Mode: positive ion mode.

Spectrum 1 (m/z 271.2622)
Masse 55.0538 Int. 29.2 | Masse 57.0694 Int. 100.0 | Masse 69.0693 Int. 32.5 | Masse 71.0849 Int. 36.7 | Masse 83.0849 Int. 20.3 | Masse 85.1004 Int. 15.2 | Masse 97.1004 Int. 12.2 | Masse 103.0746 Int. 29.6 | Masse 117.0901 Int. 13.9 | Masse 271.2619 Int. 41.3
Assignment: Ion C17H35O2+, likely [M+H]+ of C17H34O2; structure open. Likely class: Fatty Acyls. Retention time: 15.1 min.
Peak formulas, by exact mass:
- 271.2619 C17H35O2+ precursor
- 117.0901 C6H13O2+ (loss of C11H22)
- 103.0746 C5H11O2+ (loss of C12H24)
- 97.1004 C7H13+ (loss of C10H22O2)
- 85.1004 C6H13+ (loss of C11H22O2)
- 83.0849 C6H11+ (loss of C11H24O2)
- 71.0849 C5H11+
- 69.0693 C5H9+
- 57.0694 C4H9+
- 55.0538 C4H7+
Possible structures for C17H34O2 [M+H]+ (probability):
- Methyl hexadecanoate, CCCCCCCCCCCCCCCC(=O)OC (0.38)
- not listed (0.62)

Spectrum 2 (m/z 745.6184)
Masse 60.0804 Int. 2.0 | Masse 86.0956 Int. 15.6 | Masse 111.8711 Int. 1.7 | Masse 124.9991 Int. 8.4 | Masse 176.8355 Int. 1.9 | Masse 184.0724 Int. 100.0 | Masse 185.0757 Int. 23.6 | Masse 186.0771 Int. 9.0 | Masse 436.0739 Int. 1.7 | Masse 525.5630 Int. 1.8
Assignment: [M+H]+ of SM 37:1;O2, C42H85N2O6P (rule-based lipid annotation). Only the total of carbons and double bonds is known. Retention time: 15.1 min.
Peak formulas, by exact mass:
- 184.0724 C5H15NO4P+
- 124.9991 C2H6O4P+
- 86.0956 C5H12N+

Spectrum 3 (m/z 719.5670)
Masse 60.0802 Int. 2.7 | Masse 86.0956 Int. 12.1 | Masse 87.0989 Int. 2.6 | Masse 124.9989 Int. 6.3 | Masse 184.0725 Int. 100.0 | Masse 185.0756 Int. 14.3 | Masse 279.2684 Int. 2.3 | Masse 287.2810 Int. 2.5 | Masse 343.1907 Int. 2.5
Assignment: Ion C39H80N2O7P+, likely [M+H]+ of C39H79N2O7P; structure open. Retention time: 15.1 min.
Peak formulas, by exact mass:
- 184.0725 C5H15NO4P+
- 124.9989 C2H6O4P+
- 86.0956 C5H12N+

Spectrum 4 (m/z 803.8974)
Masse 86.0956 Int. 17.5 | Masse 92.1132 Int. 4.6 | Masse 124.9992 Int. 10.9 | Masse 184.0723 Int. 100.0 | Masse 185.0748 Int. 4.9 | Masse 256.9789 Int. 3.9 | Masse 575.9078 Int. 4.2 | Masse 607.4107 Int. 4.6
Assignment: Not annotated. Retention time: 15.1 min.

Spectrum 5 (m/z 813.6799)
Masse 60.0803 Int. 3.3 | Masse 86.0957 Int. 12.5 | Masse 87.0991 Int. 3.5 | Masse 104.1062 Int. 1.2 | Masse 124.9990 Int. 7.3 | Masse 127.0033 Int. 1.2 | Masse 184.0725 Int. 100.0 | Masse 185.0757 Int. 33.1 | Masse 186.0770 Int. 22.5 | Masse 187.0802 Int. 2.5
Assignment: Lipid: SM 42:2;O2 (C47H93N2O6P, [M+H]+). Retention time: 15.1 min.
Peak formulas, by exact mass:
- 184.0725 C5H15NO4P+
- 124.9990 C2H6O4P+
- 86.0957 C5H12N+

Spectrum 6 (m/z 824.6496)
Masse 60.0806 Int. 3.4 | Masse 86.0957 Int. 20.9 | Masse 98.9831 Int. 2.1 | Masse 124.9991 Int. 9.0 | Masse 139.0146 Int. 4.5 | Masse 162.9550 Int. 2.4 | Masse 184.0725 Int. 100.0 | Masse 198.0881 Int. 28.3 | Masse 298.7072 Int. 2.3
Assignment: Level 3: PC O-40:4 | C48H90NO7P | [M+H]+. Sum composition; the individual chains are not resolved. Retention time: 15.1 min.
Peak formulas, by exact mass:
- 198.0881 C6H17NO4P+
- 184.0725 C5H15NO4P+
- 139.0146 C3H8O4P+
- 124.9991 C2H6O4P+
- 86.0957 C5H12N+

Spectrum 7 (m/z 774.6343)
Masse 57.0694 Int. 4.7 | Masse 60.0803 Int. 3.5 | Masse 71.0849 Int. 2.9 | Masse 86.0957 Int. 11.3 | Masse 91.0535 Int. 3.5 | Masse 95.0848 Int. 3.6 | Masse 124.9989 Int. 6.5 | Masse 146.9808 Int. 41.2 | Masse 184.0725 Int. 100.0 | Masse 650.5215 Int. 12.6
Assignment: Ion C44H89NO7P+, likely [M+H]+ of C44H88NO7P; structure open. Likely class: Glycerophospholipids. Retention time: 15.2 min.
Peak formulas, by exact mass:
- 184.0725 C5H15NO4P+
- 124.9989 C2H6O4P+
- 86.0957 C5H12N+
- 57.0694 C4H9+

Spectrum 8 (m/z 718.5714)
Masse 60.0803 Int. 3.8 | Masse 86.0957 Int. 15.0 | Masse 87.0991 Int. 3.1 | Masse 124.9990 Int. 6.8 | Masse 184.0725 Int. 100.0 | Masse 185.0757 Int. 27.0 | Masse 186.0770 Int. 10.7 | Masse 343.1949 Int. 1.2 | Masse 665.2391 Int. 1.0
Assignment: Level 3: PC O-32:1 | C40H80NO7P | [M+H]+. Retention time: 15.2 min.
Peak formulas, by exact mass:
- 184.0725 C5H15NO4P+
- 124.9990 C2H6O4P+
- 86.0957 C5H12N+

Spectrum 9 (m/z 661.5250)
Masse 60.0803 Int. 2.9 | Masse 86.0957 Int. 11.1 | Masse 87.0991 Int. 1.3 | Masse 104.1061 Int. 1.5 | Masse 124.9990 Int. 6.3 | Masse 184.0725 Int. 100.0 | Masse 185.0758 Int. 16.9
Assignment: sphingomyelin; SM 31:1;O2; C36H73N2O6P; [M+H]+. Only the total of carbons and double bonds is known. Retention time: 15.2 min.
Peak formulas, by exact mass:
- 184.0725 C5H15NO4P+
- 124.9990 C2H6O4P+
- 86.0957 C5H12N+

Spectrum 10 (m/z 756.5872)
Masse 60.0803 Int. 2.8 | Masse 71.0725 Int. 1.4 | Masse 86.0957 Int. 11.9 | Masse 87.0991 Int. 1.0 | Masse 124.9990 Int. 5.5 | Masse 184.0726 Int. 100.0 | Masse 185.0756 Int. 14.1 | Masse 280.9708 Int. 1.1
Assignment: Ion formula C43H83NO7P+; adduct and structure open. Likely class: Glycerophospholipids. Retention time: 15.3 min.
Peak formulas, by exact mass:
- 184.0726 C5H15NO4P+
- 124.9990 C2H6O4P+
- 86.0957 C5H12N+

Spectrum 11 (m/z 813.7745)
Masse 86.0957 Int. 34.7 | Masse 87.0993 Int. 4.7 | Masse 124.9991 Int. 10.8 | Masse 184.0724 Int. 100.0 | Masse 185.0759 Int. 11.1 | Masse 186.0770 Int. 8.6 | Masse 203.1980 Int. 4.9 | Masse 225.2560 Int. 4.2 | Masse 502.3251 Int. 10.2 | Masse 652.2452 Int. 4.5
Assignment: No annotation. Retention time: 15.4 min.

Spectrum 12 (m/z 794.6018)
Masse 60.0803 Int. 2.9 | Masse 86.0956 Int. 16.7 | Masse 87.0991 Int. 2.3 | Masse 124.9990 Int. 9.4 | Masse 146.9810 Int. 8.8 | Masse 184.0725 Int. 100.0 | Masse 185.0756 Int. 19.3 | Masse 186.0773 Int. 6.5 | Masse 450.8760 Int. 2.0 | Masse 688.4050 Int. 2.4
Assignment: Ion C46H85NO7P+, likely [M+H]+ of C46H84NO7P; structure open. Likely class: Glycerophospholipids. Retention time: 15.4 min.
Peak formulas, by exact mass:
- 184.0725 C5H15NO4P+
- 124.9990 C2H6O4P+
- 86.0956 C5H12N+

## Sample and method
Source: Homo sapiens
MS platform: Orbitrap Fusion Lumos
Preparation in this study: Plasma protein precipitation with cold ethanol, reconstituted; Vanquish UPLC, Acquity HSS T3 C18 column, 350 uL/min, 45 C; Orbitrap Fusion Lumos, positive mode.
This injection: material: plasma (NIST RM 8231 suite); extract: cold ethanol protein precipitation; group: suite 2 material B; method: C18 HSS T3, positive mode
Title: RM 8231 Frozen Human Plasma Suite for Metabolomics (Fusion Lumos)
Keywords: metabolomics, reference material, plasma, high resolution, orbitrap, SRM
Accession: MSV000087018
